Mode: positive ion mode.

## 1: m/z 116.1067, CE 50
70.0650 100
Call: Composition C6H14NO+; not identified further. Confidence 0.99. tR 439 s.
Fragment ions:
m/z 70.0650 C4H8N+ (C2H6O lost)

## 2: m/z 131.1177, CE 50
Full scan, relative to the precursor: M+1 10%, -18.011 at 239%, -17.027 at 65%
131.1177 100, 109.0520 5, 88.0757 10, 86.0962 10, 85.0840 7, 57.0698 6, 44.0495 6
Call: Composition C6H15N2O+; not identified further. Confidence 0.96. tR 441 s.
Fragment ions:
m/z 44.0495 C2H6N+ (C4H9NO lost)
m/z 57.0698 C4H9+ (C2H6N2O lost)
m/z 86.0962 C5H12N+ (CH3NO lost)
m/z 88.0757 C4H10NO+ (C2H5N lost)
m/z 131.1177 C6H15N2O+ precursor
Possible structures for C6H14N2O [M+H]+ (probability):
isoleucinamide, CCC(C)C(N)C(N)=O 11%
CC(C)CC(N)C(N)=O 5%
N-[(butan-2-ylamino)methyl]formamide, CCC(C)NCNC=O 3%
other 81%

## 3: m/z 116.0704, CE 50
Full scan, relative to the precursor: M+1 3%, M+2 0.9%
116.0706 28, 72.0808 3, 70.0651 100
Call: Best structure, with high confidence: Proline, O=C(O)C1CCCN1 (C5H9NO2, [M+H]+). Confidence 0.96. tR 441 s.
Fragment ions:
m/z 70.0651 C4H8N+ pyrrolinium (proline/pyrrolidine immonium)
m/z 116.0706 C5H10NO2+ precursor
Possible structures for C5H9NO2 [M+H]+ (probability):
Proline, O=C(O)C1CCCN1 96%
other 4%

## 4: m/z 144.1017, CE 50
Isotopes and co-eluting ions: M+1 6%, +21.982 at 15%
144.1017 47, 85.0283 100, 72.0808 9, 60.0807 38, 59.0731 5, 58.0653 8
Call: Composition C7H14NO2+; not identified further. Confidence 1.00. tR 441 s.
Fragment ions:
m/z 58.0653 C3H8N+ (C4H6O2 lost)
m/z 60.0807 C3H10N+ (C4H4O2 lost)
m/z 72.0808 C4H10N+ (C3H4O2 lost)
m/z 85.0283 C4H5O2+ (C3H9N lost)
m/z 144.1017 C7H14NO2+ precursor

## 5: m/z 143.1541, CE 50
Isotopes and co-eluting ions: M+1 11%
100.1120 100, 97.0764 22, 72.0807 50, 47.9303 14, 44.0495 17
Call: Composition C8H19N2+; not identified further. Confidence 0.98. tR 445 s.
Fragment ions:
m/z 44.0495 C2H6N+ (C6H13N lost)
m/z 72.0807 C4H10N+ (C4H9N lost)
m/z 100.1120 C6H14N+ (C2H5N lost)

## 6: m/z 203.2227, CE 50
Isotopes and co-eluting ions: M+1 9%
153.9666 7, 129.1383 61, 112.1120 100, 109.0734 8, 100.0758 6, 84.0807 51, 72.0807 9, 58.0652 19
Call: Neutral formula C10H26N4 ([M+H]+); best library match Spermine, SMILES NCCCNCCCCNCCCN. Isomers are not excluded. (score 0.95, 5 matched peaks). tR 450 s.
Fragment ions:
m/z 58.0652 C3H8N+
m/z 72.0807 C4H10N+
m/z 84.0807 C5H10N+
m/z 129.1383 C7H17N2+ from *CCCCNCCCN

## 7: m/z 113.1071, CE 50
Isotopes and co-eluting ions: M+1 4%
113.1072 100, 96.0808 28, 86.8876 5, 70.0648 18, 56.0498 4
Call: Composition C6H13N2+; not identified further. Confidence 1.00. tR 452 s.
Fragment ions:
m/z 56.0498 C3H6N+ (C3H7N lost)
m/z 70.0648 C4H8N+ (C2H5N lost)
m/z 96.0808 C6H10N+ (NH3 lost)
m/z 113.1072 C6H13N2+ precursor
Possible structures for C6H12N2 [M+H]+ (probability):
2,4,5-trimethyl-2,3-dihydro-1H-imidazole, CC1=C(C)NC(C)N1 5%
5,6-dimethyl-1,2,3,6-tetrahydropyrazine, CC1=NCCNC1C 5%
1,2,3,6,7,8-hexahydro-1,4-diazocine, C1=NCCNCCC1 5%
1-[(2R)-pyrrolidin-2-yl]ethanimine, CC(=N)C1CCCN1 3%
other 82%

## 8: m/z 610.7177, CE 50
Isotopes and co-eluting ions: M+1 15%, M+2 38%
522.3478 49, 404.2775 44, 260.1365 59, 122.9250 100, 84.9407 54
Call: No confident match or formula. tR 452 s.

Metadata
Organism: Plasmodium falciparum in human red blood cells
Instrument: Thermo Orbitrap Exploris 240
Treatment: vehicle (DMSO)
Material: red blood cells
Time: 8 h
Health: infected
Strain: PfD7-GFP
This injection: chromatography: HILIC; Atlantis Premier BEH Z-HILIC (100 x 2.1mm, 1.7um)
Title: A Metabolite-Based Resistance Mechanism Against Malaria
